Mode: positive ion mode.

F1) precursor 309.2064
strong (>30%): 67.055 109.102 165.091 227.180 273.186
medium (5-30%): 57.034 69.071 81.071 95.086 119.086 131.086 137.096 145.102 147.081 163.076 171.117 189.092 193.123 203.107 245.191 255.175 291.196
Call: Ion formula C18H29O4+; adduct and structure open. RT = 17.0 min.
Peak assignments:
  291.196 C18H27O3+ loss of H2O
  273.186 C18H25O2+ loss of 2 H2O
  255.175 C18H23O+ loss of 3 H2O
  245.191 C17H25O+ loss of CH2O2 + H2O
  227.180 C17H23+ loss of CH6O4
  193.123 C12H17O2+
  165.091 C10H13O2+
  163.076 C10H11O2+
  147.081 C10H11O+
  145.102 C11H13+
  137.096 C9H13O+
  131.086 C10H11+
  119.086 C9H11+
  109.102 C8H13+
  95.086 C7H11+
  81.071 C6H9+
  69.071 C5H9+
  67.055 C5H7+
  57.034 C3H5O+

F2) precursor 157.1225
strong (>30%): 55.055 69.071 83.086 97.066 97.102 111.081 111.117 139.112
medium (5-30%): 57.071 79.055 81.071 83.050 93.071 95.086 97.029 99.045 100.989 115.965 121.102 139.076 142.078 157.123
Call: C9H17O2+; most likely C9H16O2 as [M+H]+. No structure assigned. RT = 17.0 min.
Peak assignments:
  157.123 precursor
  139.112 C9H15O+ loss of H2O
  121.102 C9H13+ loss of 2 H2O
  111.117 C8H15+ loss of CH2O2
  111.081 C7H11O+ loss of C2H6O
  99.045 C5H7O2+ loss of C4H10
  97.102 C7H13+ loss of C2H4O2
  97.066 C6H9O+ loss of C3H8O
  95.086 C7H11+ loss of C2H6O2
  93.071 C7H9+ loss of C2H8O2
  83.086 C6H11+ loss of C3H6O2
  83.050 C5H7O+ loss of C4H10O
  81.071 C6H9+ loss of C3H8O2
  79.055 C6H7+ loss of C3H10O2
  69.071 C5H9+ loss of C4H8O2
  57.071 C4H9+
  55.055 C4H7+

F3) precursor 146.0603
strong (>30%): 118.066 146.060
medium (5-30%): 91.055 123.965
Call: Ion formula C9H8NO+; adduct and structure open. RT = 17.0 min.
Peak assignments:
  146.060 precursor
  118.066 C8H8N+ loss of CO
  91.055 C7H7+ loss of C2HNO

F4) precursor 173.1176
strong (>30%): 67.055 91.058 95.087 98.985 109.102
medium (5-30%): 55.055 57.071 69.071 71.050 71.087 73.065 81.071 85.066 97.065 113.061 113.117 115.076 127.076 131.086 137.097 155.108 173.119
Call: C9H17O3+; most likely C9H16O3 as [M+H]+. No structure assigned. RT = 17.0 min.
Peak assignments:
  173.119 precursor
  155.108 C9H15O2+ loss of H2O
  137.097 C9H13O+ loss of 2 H2O
  127.076 C7H11O2+ loss of C2H6O
  115.076 C6H11O2+ loss of C3H6O
  113.061 C6H9O2+ loss of C3H8O
  109.102 C8H13+ loss of CH2O2 + H2O
  97.065 C6H9O+ loss of C3H8O2
  95.087 C7H11+ loss of C2H6O3
  85.066 C5H9O+ loss of C4H8O2
  81.071 C6H9+ loss of C3H8O3
  73.065 C4H9O+
  71.087 C5H11+
  71.050 C4H7O+
  69.071 C5H9+
  67.055 C5H7+
  57.071 C4H9+
  55.055 C4H7+

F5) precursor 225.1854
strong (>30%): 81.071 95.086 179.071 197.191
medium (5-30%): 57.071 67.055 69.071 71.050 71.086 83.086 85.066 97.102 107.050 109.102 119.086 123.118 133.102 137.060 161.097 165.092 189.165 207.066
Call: Ion formula C14H25O2+; adduct and structure open. RT = 17.0 min.
Peak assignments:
  197.191 C13H25O+ loss of CO
  189.165 C14H21+ loss of 2 H2O
  123.118 C9H15+
  119.086 C9H11+
  109.102 C8H13+
  107.050 C7H7O+
  97.102 C7H13+
  95.086 C7H11+
  85.066 C5H9O+
  83.086 C6H11+
  81.071 C6H9+
  71.086 C5H11+
  71.050 C4H7O+
  69.071 C5H9+
  67.055 C5H7+
  57.071 C4H9+

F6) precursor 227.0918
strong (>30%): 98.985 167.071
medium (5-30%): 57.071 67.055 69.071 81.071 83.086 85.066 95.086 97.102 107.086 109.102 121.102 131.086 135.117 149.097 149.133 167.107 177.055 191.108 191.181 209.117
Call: C11H15O5+; most likely C11H14O5 as [M+H]+. No structure assigned. RT = 17.0 min.
Peak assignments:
  177.055 C10H9O3+ loss of CH6O2
  167.071 C9H11O3+ loss of C2H4O2
  149.097 C10H13O+ loss of CH2O4
  131.086 C10H11+ loss of CH4O5
  121.102 C9H13+
  109.102 C8H13+
  107.086 C8H11+
  97.102 C7H13+
  95.086 C7H11+
  85.066 C5H9O+
  83.086 C6H11+
  81.071 C6H9+
  69.071 C5H9+
  67.055 C5H7+
  57.071 C4H9+

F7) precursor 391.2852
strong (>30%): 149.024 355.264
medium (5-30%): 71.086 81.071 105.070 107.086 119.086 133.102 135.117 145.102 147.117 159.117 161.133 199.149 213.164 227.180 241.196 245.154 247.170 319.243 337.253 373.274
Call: C24H39O4+; most likely C24H38O4 as [M+H]+. No structure assigned. Likely class: Steroids and steroid derivatives. RT = 17.0 min.
Peak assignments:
  373.274 C24H37O3+ loss of H2O
  355.264 C24H35O2+ loss of 2 H2O
  337.253 C24H33O+ loss of 3 H2O
  319.243 C24H31+ loss of H8O4
  247.170 C16H23O2+
  245.154 C16H21O2+
  241.196 C18H25+
  227.180 C17H23+
  213.164 C16H21+
  199.149 C15H19+
  161.133 C12H17+
  159.117 C12H15+
  149.024 C8H5O3+
  147.117 C11H15+
  145.102 C11H13+
  135.117 C10H15+
  133.102 C10H13+
  119.086 C9H11+
  107.086 C8H11+
  105.070 C8H9+
  81.071 C6H9+
  71.086 C5H11+
Ranked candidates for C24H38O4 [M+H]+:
  CC(CCC(=O)O)C1CCC2C3CC(=O)C4CC(O)CCC4(C)C3CCC12C, p=9%
  3beta,7beta-Dihydroxychol-5-en-24-oic Acid, CC(CCC(=O)O)C1CCC2C3C(O)C=C4CC(O)CCC4(C)C3CCC12C, p=5%
  other, p=86%

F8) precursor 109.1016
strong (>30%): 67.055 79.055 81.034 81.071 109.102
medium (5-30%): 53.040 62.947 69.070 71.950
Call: Ion formula C8H13+; adduct and structure open. RT = 17.0 min.
Peak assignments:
  109.102 precursor
  81.071 C6H9+ loss of C2H4
  79.055 C6H7+ loss of C2H6
  69.070 C5H9+ loss of C3H4
  67.055 C5H7+ loss of C3H6
  53.040 C4H5+ loss of C4H8

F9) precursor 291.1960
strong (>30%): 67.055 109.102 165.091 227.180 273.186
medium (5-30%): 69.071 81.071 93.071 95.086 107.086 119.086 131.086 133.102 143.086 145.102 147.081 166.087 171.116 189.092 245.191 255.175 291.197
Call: Ion formula C18H27O3+; adduct and structure open. RT = 17.1 min.
Peak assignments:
  291.197 precursor
  273.186 C18H25O2+ loss of H2O
  255.175 C18H23O+ loss of 2 H2O
  245.191 C17H25O+ loss of CH2O2
  227.180 C17H23+ loss of CH2O2 + H2O
  189.092 C12H13O2+
  165.091 C10H13O2+
  147.081 C10H11O+
  145.102 C11H13+
  143.086 C11H11+
  133.102 C10H13+
  131.086 C10H11+
  119.086 C9H11+
  109.102 C8H13+
  107.086 C8H11+
  95.086 C7H11+
  93.071 C7H9+
  81.071 C6H9+
  69.071 C5H9+
  67.055 C5H7+

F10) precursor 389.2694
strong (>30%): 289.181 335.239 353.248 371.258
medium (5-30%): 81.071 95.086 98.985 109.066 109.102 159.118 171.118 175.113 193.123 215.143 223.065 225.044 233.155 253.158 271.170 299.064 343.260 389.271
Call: Ion formula C24H37O4+; adduct and structure open. Likely class: Steroids and steroid derivatives. RT = 17.1 min.
Peak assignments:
  389.271 precursor
  371.258 C24H35O3+ loss of H2O
  353.248 C24H33O2+ loss of 2 H2O
  335.239 C24H31O+ loss of 3 H2O
  289.181 C18H25O3+
  271.170 C18H23O2+
  233.155 C15H21O2+
  215.143 C15H19O+
  193.123 C12H17O2+
  175.113 C12H15O+
  171.118 C13H15+
  159.118 C12H15+
  109.102 C8H13+
  109.066 C7H9O+
  95.086 C7H11+
  81.071 C6H9+

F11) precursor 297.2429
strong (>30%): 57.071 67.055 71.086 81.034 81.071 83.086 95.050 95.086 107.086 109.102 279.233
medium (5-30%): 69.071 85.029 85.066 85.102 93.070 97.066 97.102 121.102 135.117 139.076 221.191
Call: Ion formula C18H33O3+; adduct and structure open. RT = 17.1 min.
Peak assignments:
  279.233 C18H31O2+ loss of H2O
  221.191 C15H25O+ loss of C3H8O2
  139.076 C8H11O2+
  135.117 C10H15+
  121.102 C9H13+
  109.102 C8H13+
  107.086 C8H11+
  97.102 C7H13+
  97.066 C6H9O+
  95.086 C7H11+
  95.050 C6H7O+
  93.070 C7H9+
  85.102 C6H13+
  85.066 C5H9O+
  85.029 C4H5O2+
  83.086 C6H11+
  81.071 C6H9+
  81.034 C5H5O+
  71.086 C5H11+
  69.071 C5H9+
  67.055 C5H7+
  57.071 C4H9+

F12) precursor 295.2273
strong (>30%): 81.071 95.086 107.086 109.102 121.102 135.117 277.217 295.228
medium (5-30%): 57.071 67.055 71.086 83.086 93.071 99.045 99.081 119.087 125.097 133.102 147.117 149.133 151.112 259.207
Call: Ion formula C18H31O3+; adduct and structure open. RT = 17.1 min.
Peak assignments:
  295.228 precursor
  277.217 C18H29O2+ loss of H2O
  259.207 C18H27O+ loss of 2 H2O
  151.112 C10H15O+
  149.133 C11H17+
  147.117 C11H15+
  135.117 C10H15+
  133.102 C10H13+
  125.097 C8H13O+
  121.102 C9H13+
  119.087 C9H11+
  109.102 C8H13+
  107.086 C8H11+
  99.081 C6H11O+
  99.045 C5H7O2+
  95.086 C7H11+
  93.071 C7H9+
  83.086 C6H11+
  81.071 C6H9+
  71.086 C5H11+
  67.055 C5H7+
  57.071 C4H9+

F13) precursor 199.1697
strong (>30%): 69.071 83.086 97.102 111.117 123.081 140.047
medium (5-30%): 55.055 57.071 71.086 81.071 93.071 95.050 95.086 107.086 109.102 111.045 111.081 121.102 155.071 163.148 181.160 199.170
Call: C12H23O2+; most likely C12H22O2 as [M+H]+. No structure assigned. RT = 17.1 min.
Peak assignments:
  199.170 precursor
  181.160 C12H21O+ loss of H2O
  163.148 C12H19+ loss of 2 H2O
  121.102 C9H13+ loss of C3H10O2
  111.117 C8H15+ loss of C4H8O2
  111.081 C7H11O+ loss of C5H12O
  109.102 C8H13+ loss of C4H10O2
  107.086 C8H11+ loss of C4H12O2
  97.102 C7H13+
  95.086 C7H11+
  95.050 C6H7O+
  93.071 C7H9+
  83.086 C6H11+
  81.071 C6H9+
  71.086 C5H11+
  69.071 C5H9+
  57.071 C4H9+
  55.055 C4H7+

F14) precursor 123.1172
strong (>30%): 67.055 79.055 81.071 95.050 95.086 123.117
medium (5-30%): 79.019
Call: Ion formula C9H15+; adduct and structure open. RT = 17.1 min.
Peak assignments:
  123.117 precursor
  95.086 C7H11+ loss of C2H4
  81.071 C6H9+ loss of C3H6
  79.055 C6H7+ loss of C3H8
  67.055 C5H7+ loss of C4H8

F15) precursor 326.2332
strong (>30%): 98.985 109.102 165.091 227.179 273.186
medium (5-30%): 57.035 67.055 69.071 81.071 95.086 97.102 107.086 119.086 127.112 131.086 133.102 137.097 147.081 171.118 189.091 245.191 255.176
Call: C18H32NO4+; most likely C18H28O4 as [M+NH4]+. No structure assigned. RT = 17.2 min.
Peak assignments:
  273.186 C18H25O2+ loss of 2 H2O + NH3
  255.176 C18H23O+ loss of H9NO3
  245.191 C17H25O+ loss of CH7NO3
  227.179 C17H23+ loss of CH9NO4
  171.118 C13H15+
  165.091 C10H13O2+
  147.081 C10H11O+
  137.097 C9H13O+
  133.102 C10H13+
  131.086 C10H11+
  127.112 C8H15O+
  119.086 C9H11+
  109.102 C8H13+
  107.086 C8H11+
  97.102 C7H13+
  95.086 C7H11+
  81.071 C6H9+
  69.071 C5H9+
  67.055 C5H7+
  57.035 C3H5O+

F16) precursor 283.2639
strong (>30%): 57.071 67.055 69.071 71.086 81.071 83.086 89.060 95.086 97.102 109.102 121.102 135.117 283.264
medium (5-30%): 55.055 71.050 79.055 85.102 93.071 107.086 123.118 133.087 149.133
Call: C18H35O2+; most likely C18H34O2 as [M+H]+. No structure assigned. RT = 17.2 min.
Peak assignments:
  283.264 precursor
  149.133 C11H17+
  135.117 C10H15+
  123.118 C9H15+
  121.102 C9H13+
  109.102 C8H13+
  107.086 C8H11+
  97.102 C7H13+
  95.086 C7H11+
  93.071 C7H9+
  85.102 C6H13+
  83.086 C6H11+
  81.071 C6H9+
  79.055 C6H7+
  71.086 C5H11+
  71.050 C4H7O+
  69.071 C5H9+
  67.055 C5H7+
  57.071 C4H9+
  55.055 C4H7+

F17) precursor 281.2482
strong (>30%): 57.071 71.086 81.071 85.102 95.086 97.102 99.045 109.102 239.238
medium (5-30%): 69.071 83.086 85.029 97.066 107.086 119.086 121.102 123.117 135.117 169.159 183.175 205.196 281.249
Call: Ion formula C18H33O2+; adduct and structure open. RT = 17.2 min.
Peak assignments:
  281.249 precursor
  239.238 C16H31O+ loss of C2H2O
  205.196 C15H25+ loss of C3H8O2
  183.175 C12H23O+ loss of C6H10O
  169.159 C11H21O+
  135.117 C10H15+
  123.117 C9H15+
  121.102 C9H13+
  119.086 C9H11+
  109.102 C8H13+
  107.086 C8H11+
  99.045 C5H7O2+
  97.102 C7H13+
  97.066 C6H9O+
  95.086 C7H11+
  85.102 C6H13+
  85.029 C4H5O2+
  83.086 C6H11+
  81.071 C6H9+
  71.086 C5H11+
  69.071 C5H9+
  57.071 C4H9+

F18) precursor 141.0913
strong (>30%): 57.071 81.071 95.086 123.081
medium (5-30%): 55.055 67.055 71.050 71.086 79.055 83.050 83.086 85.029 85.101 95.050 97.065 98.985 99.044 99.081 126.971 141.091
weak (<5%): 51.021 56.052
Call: Ion formula C8H13O2+; adduct and structure open. RT = 17.2 min.
Peak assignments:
  141.091 precursor
  123.081 C8H11O+ loss of H2O
  99.081 C6H11O+ loss of C2H2O
  99.044 C5H7O2+ loss of C3H6
  97.065 C6H9O+ loss of C2H4O
  95.086 C7H11+ loss of CH2O2
  95.050 C6H7O+ loss of C2H6O
  85.101 C6H13+ loss of C2O2
  85.029 C4H5O2+ loss of C4H8
  83.086 C6H11+ loss of C2H2O2
  83.050 C5H7O+ loss of C3H6O
  81.071 C6H9+ loss of C2H4O2
  79.055 C6H7+ loss of C2H6O2
  71.086 C5H11+ loss of C3H2O2
  71.050 C4H7O+ loss of C4H6O
  67.055 C5H7+ loss of C3H6O2
  57.071 C4H9+ loss of C4H4O2
  55.055 C4H7+ loss of C4H6O2

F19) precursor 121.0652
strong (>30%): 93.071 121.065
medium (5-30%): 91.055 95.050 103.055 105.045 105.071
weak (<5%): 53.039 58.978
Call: Ion formula C8H9O+; adduct and structure open. Likely class: Benzene and substituted derivatives. RT = 17.2 min.
Peak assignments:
  121.065 precursor
  103.055 C8H7+ loss of H2O
  95.050 C6H7O+ loss of C2H2
  93.071 C7H9+ loss of CO
  91.055 C7H7+ loss of CH2O
  53.039 C4H5+ loss of C4H4O

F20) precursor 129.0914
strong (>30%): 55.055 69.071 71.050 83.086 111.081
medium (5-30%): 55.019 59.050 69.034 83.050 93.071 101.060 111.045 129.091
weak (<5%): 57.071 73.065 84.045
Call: C7H13O2+; most likely C7H12O2 as [M+H]+. No structure assigned. RT = 17.2 min.
Peak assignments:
  129.091 precursor
  111.081 C7H11O+ loss of H2O
  101.060 C5H9O2+ loss of C2H4
  93.071 C7H9+ loss of 2 H2O
  83.086 C6H11+ loss of CH2O2
  83.050 C5H7O+ loss of C2H6O
  73.065 C4H9O+ loss of C3H4O
  71.050 C4H7O+ loss of C3H6O
  69.071 C5H9+ loss of C2H4O2
  69.034 C4H5O+ loss of C3H8O
  59.050 C3H7O+ loss of C4H6O
  57.071 C4H9+ loss of C3H4O2
  55.055 C4H7+ loss of C3H6O2
  55.019 C3H3O+ loss of C4H10O

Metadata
Source: Mus musculus
Instrument: Q-Exactive
Study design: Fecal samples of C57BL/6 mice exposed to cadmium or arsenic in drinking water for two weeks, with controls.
Material: feces
Medium: drinking water
Strain: C57BL/6
Method: nanoLC Q-Exactive positive DDA
Time: 2 weeks exposure
Project: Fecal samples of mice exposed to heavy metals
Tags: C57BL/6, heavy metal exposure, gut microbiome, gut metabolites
